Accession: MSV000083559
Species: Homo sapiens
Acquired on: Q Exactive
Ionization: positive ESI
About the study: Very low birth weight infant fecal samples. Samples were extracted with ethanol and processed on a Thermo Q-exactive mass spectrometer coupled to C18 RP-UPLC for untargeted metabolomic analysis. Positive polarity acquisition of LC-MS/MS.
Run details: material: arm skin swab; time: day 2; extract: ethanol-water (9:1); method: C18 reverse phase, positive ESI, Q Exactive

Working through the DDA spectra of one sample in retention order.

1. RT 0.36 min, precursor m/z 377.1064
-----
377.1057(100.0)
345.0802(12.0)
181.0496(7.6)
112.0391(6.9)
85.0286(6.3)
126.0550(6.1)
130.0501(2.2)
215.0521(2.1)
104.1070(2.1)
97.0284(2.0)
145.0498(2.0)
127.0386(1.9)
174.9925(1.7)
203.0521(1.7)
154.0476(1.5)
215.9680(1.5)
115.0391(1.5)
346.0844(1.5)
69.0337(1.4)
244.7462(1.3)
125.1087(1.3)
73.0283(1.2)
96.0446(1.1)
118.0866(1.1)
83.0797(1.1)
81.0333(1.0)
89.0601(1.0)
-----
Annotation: Likely formula C13H22O11 ([M+Na]+, ion C13H22NaO11+). Another ion of the same compound would help confirm this.
Fragment ions: 69.0337 C4H5O+ | 73.0283 C3H5O2+ | 81.0333 C5H5O+ | 85.0286 C4H5O2+ | 89.0601 C4H9O2+ | 97.0284 C5H5O2+ | 115.0391 C5H7O3+ | 127.0386 C6H7O3+ | 145.0498 C6H9O4+ | 181.0496 C9H9O4+ | 203.0521 C6H12NaO6+ | 215.0521 C7H12NaO6+ | 345.0802 C12H18NaO10+ (loss of CH4O) | 377.1057 C13H22NaO11+ precursor

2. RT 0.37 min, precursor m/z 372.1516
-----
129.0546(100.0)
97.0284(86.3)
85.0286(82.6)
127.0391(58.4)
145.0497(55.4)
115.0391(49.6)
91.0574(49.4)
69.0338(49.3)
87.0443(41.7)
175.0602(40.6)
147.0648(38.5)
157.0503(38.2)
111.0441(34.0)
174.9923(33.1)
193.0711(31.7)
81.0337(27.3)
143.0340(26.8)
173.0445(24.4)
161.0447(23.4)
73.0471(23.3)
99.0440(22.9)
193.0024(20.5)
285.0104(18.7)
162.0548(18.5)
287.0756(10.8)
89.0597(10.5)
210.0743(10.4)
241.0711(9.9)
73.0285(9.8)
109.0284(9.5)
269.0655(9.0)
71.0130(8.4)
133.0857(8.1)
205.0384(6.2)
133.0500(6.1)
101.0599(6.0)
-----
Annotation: Likely formula C13H22O11 ([M+NH4]+, ion C13H26NO11+).
Fragment ions: 69.0338 C4H5O+ | 71.0130 C3H3O2+ | 73.0285 C3H5O2+ | 81.0337 C5H5O+ | 85.0286 C4H5O2+ | 87.0443 C4H7O2+ | 89.0597 C4H9O2+ | 97.0284 C5H5O2+ | 99.0440 C5H7O2+ | 101.0599 C5H9O2+ | 109.0284 C6H5O2+ | 111.0441 C6H7O2+ | 115.0391 C5H7O3+ | 127.0391 C6H7O3+ | 129.0546 C6H9O3+ | 133.0500 C5H9O4+ | 133.0857 C6H13O3+ | 143.0340 C6H7O4+ | 145.0497 C6H9O4+ | 147.0648 C6H11O4+ | 157.0503 C7H9O4+ | 161.0447 C6H9O5+ | 162.0548 C9H8NO2+ | 173.0445 C7H9O5+ | 175.0602 C7H11O5+ | 193.0711 C7H13O6+ | 241.0711 C11H13O6+ | 269.0655 C12H13O7+ | 287.0756 C12H15O8+ (loss of CH11NO3)

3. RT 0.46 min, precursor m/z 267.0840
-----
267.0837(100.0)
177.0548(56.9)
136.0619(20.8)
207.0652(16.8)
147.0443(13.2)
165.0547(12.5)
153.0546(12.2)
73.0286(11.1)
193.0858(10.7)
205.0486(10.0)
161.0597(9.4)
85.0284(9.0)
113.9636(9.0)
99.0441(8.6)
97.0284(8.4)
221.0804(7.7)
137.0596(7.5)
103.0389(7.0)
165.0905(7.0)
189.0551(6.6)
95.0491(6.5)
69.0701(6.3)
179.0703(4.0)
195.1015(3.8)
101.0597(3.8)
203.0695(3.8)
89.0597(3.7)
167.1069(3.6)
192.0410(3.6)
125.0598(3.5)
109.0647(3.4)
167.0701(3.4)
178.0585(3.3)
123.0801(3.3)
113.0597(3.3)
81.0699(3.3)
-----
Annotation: The ion is C11H16NaO6+. Another ion of the same compound would help confirm this.
Fragment ions: 69.0701 C5H9+ | 73.0286 C3H5O2+ | 81.0699 C6H9+ | 85.0284 C4H5O2+ | 89.0597 C4H9O2+ | 95.0491 C6H7O+ | 97.0284 C5H5O2+ | 99.0441 C5H7O2+ | 101.0597 C5H9O2+ | 103.0389 C4H7O3+ | 109.0647 C7H9O+ | 113.0597 C6H9O2+ | 123.0801 C8H11O+ | 125.0598 C7H9O2+ | 137.0596 C8H9O2+ | 147.0443 C9H7O2+ | 153.0546 C8H9O3+ | 161.0597 C10H9O2+ | 165.0547 C9H9O3+ | 165.0905 C10H13O2+ | 167.0701 C9H11O3+ | 177.0548 C10H9O3+ (loss of CH7NaO3) | 179.0703 C10H11O3+ (loss of CH5NaO3) | 189.0551 C11H9O3+ (loss of H7NaO3) | 193.0858 C11H13O3+ (loss of H3NaO3) | 207.0652 C11H11O4+ (loss of H5NaO2) | 267.0837 C11H16NaO6+ precursor
